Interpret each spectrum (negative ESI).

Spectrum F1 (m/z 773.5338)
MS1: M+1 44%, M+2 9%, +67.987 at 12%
281.249 <100.0> [C18H33O2-] 773.533 <28.0> [C42H78O10P- (precursor)] 283.264 <4.0> [C18H35O2-] 152.995 <3.1> 279.232 <2.8> 491.275 <2.2> 417.243 <2.1> 85.950 <1.8> 307.263 <1.8> 550.045 <1.2> 599.063 <1.1> 230.037 <1.1> 383.065 <1.1>
What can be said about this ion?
Fragments are those of a phosphatidylglycerol (or its isomer BMP). Mass fits PG 18:1_18:1, C42H79O10P, as [M-H]-. tR 8.1 min. Energy setting: 25.

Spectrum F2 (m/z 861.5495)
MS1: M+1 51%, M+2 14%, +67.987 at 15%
861.547 <100.0> [C45H82O13P- (precursor)] 281.249 <76.1> [C18H33O2-] 241.012 <39.3> [C6H10O8P-] 417.241 <22.6> [C21H38O6P-] 579.295 <20.3> [C27H48O11P-] 223.001 <12.9> [C6H8O7P-] 152.995 <11.8> [C3H6O5P-] 158.975 <10.6> 115.919 <8.4> 101.023 <7.2> 297.038 <6.2> [C9H14O9P-] 89.022 <4.5> 113.023 <4.1> 78.957 <4.0> 537.505 <3.8> [C38H65O-] 597.301 <3.6> 119.033 <3.3> 259.022 <2.8> 100.932 <2.8> 179.056 <2.8> 130.982 <2.5> 699.559 <2.1> 96.968 <1.9> 435.250 <1.8> 143.034 <1.7> 315.049 <1.7> 676.206 <1.5> 161.045 <1.5>
Which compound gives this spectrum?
Fragments are those of a phosphatidylinositol. Mass fits PI 18:1_18:1, C45H83O13P, as [M-H]-. tR 8.1 min. Energy setting: 25.

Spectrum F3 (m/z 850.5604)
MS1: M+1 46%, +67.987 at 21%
255.233 <100.0> [C16H31O2-] 327.233 <83.4> [C22H31O2-] 790.540 <44.4> [C45H77NO8P- (loss of C2H4O2)] 283.243 <38.5> [C21H31-] 112.985 <32.9> 480.307 <13.7> 301.219 <6.7> 229.195 <5.7> [C17H25-] 168.042 <5.7> [C4H11NO4P-] 377.700 <5.3> 238.173 <5.1> 285.187 <5.0> 78.038 <4.3>
What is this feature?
Head-group and chain ions give phosphatidylcholine: PC 16:0_22:6, C46H80NO8P, [M+HCOO]-. tR 8.1 min. Energy setting: 25.

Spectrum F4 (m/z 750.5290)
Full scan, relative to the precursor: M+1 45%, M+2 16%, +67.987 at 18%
227.201 <100.0> [C14H27O2-] 255.233 <89.4> [C16H31O2-] 690.505 <49.4> 480.309 <4.4> [C23H47NO7P-] 168.042 <4.3> [C4H11NO4P-] 688.540 <2.5> 689.557 <2.2> 303.233 <1.9> 224.070 <1.9> 462.296 <1.8> 452.278 <1.8> 549.160 <1.7> 624.354 <1.6> 230.176 <1.6> 452.808 <1.5> 131.962 <1.5> 191.119 <1.4>
Annotation?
Head-group and chain ions give phosphatidylcholine: PC 14:0_16:0, C38H76NO8P, [M+HCOO]-. tR 8.2 min. Energy setting: 25.

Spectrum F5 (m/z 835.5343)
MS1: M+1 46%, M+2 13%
835.534 <100.0> [C43H80O13P- (precursor)] 241.012 <31.6> [C6H10O8P-] 283.264 <30.5> [C18H35O2-] 281.249 <22.4> [C18H33O2-] 152.995 <21.5> [C3H6O5P-] 255.233 <16.7> [C16H31O2-] 419.257 <16.3> [C21H40O6P-] 253.217 <10.0> [C16H29O2-] 284.267 <9.0> 748.499 <8.5> 420.259 <8.1> 78.958 <7.4> 391.225 <7.1> [C19H36O6P-] 223.000 <6.9> [C6H8O7P-] 553.279 <5.9> [C25H46O11P-] 581.308 <5.8> [C27H50O11P-] 297.038 <5.7> [C9H14O9P-] 417.241 <4.5> [C21H38O6P-] 437.267 <3.7> [C21H42O7P-] 96.968 <3.6> 438.272 <3.3> 96.958 <2.8> 579.296 <2.8> 259.022 <2.8> [C6H12O9P-] 327.233 <2.0> [C22H31O2-] 551.265 <1.8> 315.049 <1.5> [C9H16O10P-] 571.288 <1.4> [C25H48O12P-]
Annotation?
Fragments are those of a phosphatidylinositol. Mass fits PI 34:1, C43H81O13P, as [M-H]-. Sum composition; the individual chains are not resolved. tR 8.2 min. Energy setting: 25.

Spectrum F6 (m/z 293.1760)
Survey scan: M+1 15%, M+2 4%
236.105 <100.0> [C13H16O4-•] 221.154 <70.8> [C14H21O2- (loss of C3H4O2)] 293.177 <23.5> [C17H25O4- (precursor)] 220.146 <18.0> [C14H20O2-•] 193.159 <7.3> [C13H21O-] 249.187 <4.3> [C16H25O2- (loss of CO2)] 112.102 <1.3> 164.993 <1.2> 107.942 <1.2>
Best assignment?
The ion is C17H25O4-. Confidence 1.00. tR 8.2 min. Energy setting: 25.

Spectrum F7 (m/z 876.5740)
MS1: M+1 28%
281.249 <100.0> [C18H33O2-] 327.232 <56.5> [C22H31O2-] 283.244 <36.9> 102.955 <34.7> 816.549 <26.1> 807.617 <16.5> 545.964 <15.6> 446.280 <13.1> 92.032 <12.2>
Which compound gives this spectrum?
Likely formula C48H82NO8P ([M+HCOO]-, ion C49H83NO10P-). Likely class: Glycerophospholipids. Confidence 0.90. tR 8.3 min. Energy setting: 25.

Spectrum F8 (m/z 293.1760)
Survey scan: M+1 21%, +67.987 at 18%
236.105 <100.0> [C13H16O4-•] 221.154 <78.7> [C14H21O2- (loss of C3H4O2)] 293.176 <27.9> [C17H25O4- (precursor)] 220.146 <18.0> [C14H20O2-•] 193.159 <9.7> [C13H21O-] 236.081 <4.2> 127.000 <3.0> 101.900 <2.8> 108.978 <2.4>
What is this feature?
The ion is C17H25O4-. Confidence 1.00. tR 8.3 min. Energy setting: 25.

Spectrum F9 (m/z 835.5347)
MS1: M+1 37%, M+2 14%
835.534 <100.0> [C43H80O13P- (precursor)] 283.265 <60.7> [C18H35O2-] 102.955 <38.5> 241.012 <33.8> [C6H10O8P-] 152.995 <31.8> [C3H6O5P-] 284.269 <29.3> 419.257 <24.5> [C21H40O6P-] 748.495 <24.5> 78.957 <23.2> 96.968 <22.0> 253.216 <19.0> 255.233 <18.3> [C16H31O2-] 437.263 <16.8> 96.958 <16.0> 281.246 <15.9> 223.001 <12.3> [C6H8O7P-] 256.795 <12.0> 141.990 <11.7> 537.856 <11.4> 341.314 <11.4> 442.123 <11.3> [C16H27O12P-•] 195.892 <11.2> 294.896 <11.1> 433.506 <10.6> 115.897 <10.1>
Which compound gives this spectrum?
phosphatidylinositol; PI 16:1_18:0; C43H81O13P; [M-H]-. tR 8.3 min. Energy setting: 25.

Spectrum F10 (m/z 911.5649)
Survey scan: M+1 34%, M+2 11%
911.565 <100.0> [C49H84O13P- (precursor)] 241.012 <36.4> [C6H10O8P-] 329.248 <24.7> [C22H33O2-] 283.264 <22.8> [C18H35O2-] 581.307 <16.6> 419.255 <15.4> 104.952 <11.0> 152.995 <10.6> [C3H6O5P-] 179.877 <6.6> 86.885 <5.4>
What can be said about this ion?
phosphatidylinositol; PI 18:0_22:5; C49H85O13P; [M-H]-. tR 8.3 min. Energy setting: 25.

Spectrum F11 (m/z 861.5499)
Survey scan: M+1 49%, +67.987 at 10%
861.549 <100.0> [C45H82O13P- (precursor)] 241.012 <33.6> [C6H10O8P-] 279.233 <29.1> [C18H31O2-] 283.264 <27.2> [C18H35O2-] 281.249 <14.8> [C18H33O2-] 419.257 <14.1> [C21H40O6P-] 152.995 <13.2> [C3H6O5P-] 581.308 <12.0> [C27H50O11P-] 223.001 <10.0> [C6H8O7P-] 259.023 <5.5> [C6H12O9P-] 78.957 <4.2> 417.239 <4.1> 129.975 <3.6> 297.039 <2.9> 307.262 <2.6> 577.278 <2.5> [C27H46O11P-] 315.050 <2.2> [C16H11O7-] 179.849 <2.0> 278.836 <1.9>
Identity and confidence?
Fragments are those of a phosphatidylinositol. Mass fits PI 36:2, C45H83O13P, as [M-H]-. tR 8.4 min. Energy setting: 25.

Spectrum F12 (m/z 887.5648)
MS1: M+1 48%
887.565 <100.0> [C47H84O13P- (precursor)] 241.012 <34.1> [C6H10O8P-] 307.263 <31.5> [C20H35O2-] 281.249 <27.5> [C18H33O2-] 417.241 <19.1> [C21H38O6P-] 152.995 <18.2> [C3H6O5P-] 579.292 <12.4> [C27H48O11P-] 112.984 <9.1> 223.002 <6.6> [C6H8O7P-] 616.785 <5.0> 562.791 <4.2> 353.198 <4.0> 78.957 <4.0> 353.293 <4.0> 475.289 <4.0> 297.037 <3.9> 171.183 <3.9>
Identity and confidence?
Fragments are those of a phosphatidylinositol. Mass fits PI 18:1_20:2, C47H85O13P, as [M-H]-. tR 8.4 min. Energy setting: 25.

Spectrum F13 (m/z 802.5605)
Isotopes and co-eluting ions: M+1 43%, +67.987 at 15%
253.217 <100.0> [C16H29O2-] 281.249 <75.3> [C18H33O2-] 742.539 <41.7> [C41H77NO8P- (loss of C2H4O2)] 506.323 <4.2> 168.042 <2.7> 478.295 <2.2> 224.069 <1.8> 253.245 <1.5> 488.312 <1.3> 742.738 <1.0>
Which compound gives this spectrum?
[M+HCOO]- of PC 16:1_18:1, C42H80NO8P (rule-based lipid annotation). tR 8.4 min. Energy setting: 25.

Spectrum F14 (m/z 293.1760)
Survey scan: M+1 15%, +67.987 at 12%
236.105 <100.0> [C13H16O4-•] 221.154 <76.7> [C14H21O2- (loss of C3H4O2)] 293.176 <21.2> [C17H25O4- (precursor)] 220.146 <18.4> [C14H20O2-•] 193.159 <8.7> [C13H21O-] 236.128 <5.4> 249.185 <4.5> [C16H25O2- (loss of CO2)] 253.245 <2.7> 112.112 <2.6> 89.022 <2.3>
Which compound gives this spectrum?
The ion is C17H25O4-. Confidence 1.00. tR 8.4 min. Energy setting: 25.

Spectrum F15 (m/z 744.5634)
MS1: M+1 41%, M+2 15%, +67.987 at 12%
536.505 <100.0> [C34H66NO3-] 698.558 <99.9> [C40H76NO8- (loss of CH2O2)] 101.023 <43.8> 89.023 <43.2> 119.034 <28.6> 113.023 <21.9> 179.056 <8.1> [C6H11O6-] 255.233 <6.5> [C16H31O2-] 161.045 <6.4> [C6H9O5-] 280.265 <6.2> [C18H34NO-] 143.034 <5.9> 131.034 <4.5> 698.434 <3.8> 85.028 <3.6> 237.223 <3.4> 506.496 <3.2> 488.484 <3.1> 518.493 <3.1> 698.684 <2.9> 254.248 <2.2> 95.012 <1.9> 87.007 <1.8> 263.238 <1.7> 254.223 <1.6> 675.483 <1.6> 698.652 <1.6> 399.844 <1.5> 251.739 <1.5>
What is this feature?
The ion is C41H78NO10-. Confidence 1.00. tR 8.5 min. Energy setting: 25.

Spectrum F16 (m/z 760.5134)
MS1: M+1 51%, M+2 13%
673.482 <100.0> [C37H70O8P- (loss of C3H5NO2)] 283.264 <72.7> [C18H35O2-] 152.995 <63.3> [C3H6O5P-] 255.233 <56.6> [C16H31O2-] 419.257 <43.5> [C21H40O6P-] 391.226 <31.8> [C19H36O6P-] 281.249 <30.1> [C18H33O2-] 253.217 <30.0> [C16H29O2-] 78.958 <26.2> 760.513 <23.2> [C40H75NO10P- (precursor)] 437.270 <17.8> [C24H40NO4P-•] 389.212 <13.7> [C26H29O3-] 409.236 <13.6> [C19H38O7P-] 417.240 <11.9> [C21H38O6P-] 435.252 <8.4> [C21H40O7P-] 339.187 <6.3> 109.007 <5.5> [C2H6O3P-]
Annotation?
phosphatidylserine; PS 34:1; C40H76NO10P; [M-H]-. tR 8.5 min. Energy setting: 25.

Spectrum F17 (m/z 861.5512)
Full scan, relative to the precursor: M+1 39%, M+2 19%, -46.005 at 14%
861.552 <100.0> [C45H82O13P- (precursor)] 281.249 <33.0> [C18H33O2-] 241.011 <31.7> 279.232 <18.5> [C18H31O2-] 283.264 <18.2> [C18H35O2-] 152.995 <13.3> [C3H6O5P-] 102.955 <12.9> 419.258 <10.0> [C21H40O6P-] 223.001 <9.4> [C6H8O7P-] 417.241 <8.9> [C21H38O6P-] 115.919 <8.7> 581.309 <8.0> [C27H50O11P-] 158.975 <7.4> 579.293 <6.7> [C27H48O11P-] 320.224 <5.7> 674.381 <5.5> [C34H59O11P-•] 129.975 <5.2> 493.441 <5.0> [C35H57O-] 159.975 <4.8>
Best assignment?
Level 3: PI 36:2 | C45H83O13P | [M-H]-. tR 8.5 min. Energy setting: 25.

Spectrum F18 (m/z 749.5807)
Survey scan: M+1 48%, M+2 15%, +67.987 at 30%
689.560 <100.0> [C38H78N2O6P- (loss of C2H4O2)] 168.042 <17.9> [C4H11NO4P-] 78.958 <5.3> 256.236 <3.1> 255.233 <3.0> 282.252 <2.6> 281.248 <1.9> 122.985 <1.4> 368.297 <1.2> 199.225 <1.0>
Which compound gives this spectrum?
Level 3: SM 34:0;O2 | C39H81N2O6P | [M+HCOO]-. tR 8.5 min. Energy setting: 25.

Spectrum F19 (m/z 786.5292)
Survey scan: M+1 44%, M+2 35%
281.249 <100.0> [C18H33O2-] 699.496 <63.4> [C39H72O8P- (loss of C3H5NO2)] 417.242 <55.7> [C21H38O6P-] 152.995 <48.0> [C3H6O5P-] 78.958 <26.2> 283.264 <24.6> [C18H35O2-] 419.258 <22.6> [C28H35O3-] 435.250 <22.4> [C21H40O7P-] 786.527 <14.2> [C42H77NO10P- (precursor)] 277.217 <10.8> [C18H29O2-] 87.007 <10.6> 279.233 <8.6> [C18H31O2-] 595.488 <4.5> 437.263 <4.1> 661.223 <3.9> 120.942 <3.2>
What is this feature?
[M-H]- of PS 18:1_18:1, C42H78NO10P (rule-based lipid annotation). Chain lengths come from the fragments; sn-positions and double-bond positions are open. tR 8.6 min. Energy setting: 25.

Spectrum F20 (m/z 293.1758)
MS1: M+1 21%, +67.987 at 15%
236.105 <100.0> [C13H16O4-•] 221.154 <66.2> [C14H21O2- (loss of C3H4O2)] 293.176 <24.5> [C17H25O4- (precursor)] 220.147 <15.5> [C14H20O2-•] 193.159 <6.9> [C13H21O-] 249.186 <6.0> [C16H25O2- (loss of CO2)] 236.081 <4.1> 107.095 <2.4>
Annotation?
The ion is C17H25O4-. Confidence 1.00. tR 8.6 min. Energy setting: 25.

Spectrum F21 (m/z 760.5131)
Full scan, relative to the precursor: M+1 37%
673.482 <100.0> [C37H70O8P- (loss of C3H5NO2)] 152.995 <81.3> [C3H6O5P-] 283.264 <81.0> [C18H35O2-] 255.233 <66.9> [C16H31O2-] 419.257 <51.4> [C21H40O6P-] 391.226 <31.2> [C19H36O6P-] 760.513 <28.9> [C40H75NO10P- (precursor)] 253.217 <27.3> [C16H29O2-] 281.248 <24.1> [C18H33O2-] 78.957 <18.3> 437.266 <15.0> [C21H42O7P-] 226.237 <11.8>
What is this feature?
Level 3: PS 34:1 | C40H76NO10P | [M-H]-. tR 8.6 min. Energy setting: 25.

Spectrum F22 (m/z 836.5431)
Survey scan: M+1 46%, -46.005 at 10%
283.265 <100.0> [C18H35O2-] 419.257 <48.9> [C21H40O6P-] 152.995 <43.7> [C3H6O5P-] 749.511 <42.0> [C43H74O8P- (loss of C3H5NO2)] 437.268 <25.2> [C21H42O7P-] 329.248 <24.1> [C22H33O2-] 78.957 <21.4> 836.537 <16.4> [C46H79NO10P- (precursor)] 102.955 <12.4> 520.307 <11.7> 239.105 <11.1> [C9H20O5P-] 104.952 <10.8> 563.001 <10.7> 178.162 <9.7> 135.077 <8.9>
What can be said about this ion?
Lipid: PS 18:0_22:5 (C46H80NO10P, [M-H]-). tR 8.6 min. Energy setting: 25.

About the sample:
Source: Homo sapiens
Instrument: Thermo Q Exactive Orbitrap
Run details: a blank or control run
Sample: method: negative ion mode; genotype: control shRNA (shNC); medium: DMEM with 10% fetal bovine serum; strain: RCC4; extract: methanol-chloroform lipid extraction; material: renal cancer cells
Dataset: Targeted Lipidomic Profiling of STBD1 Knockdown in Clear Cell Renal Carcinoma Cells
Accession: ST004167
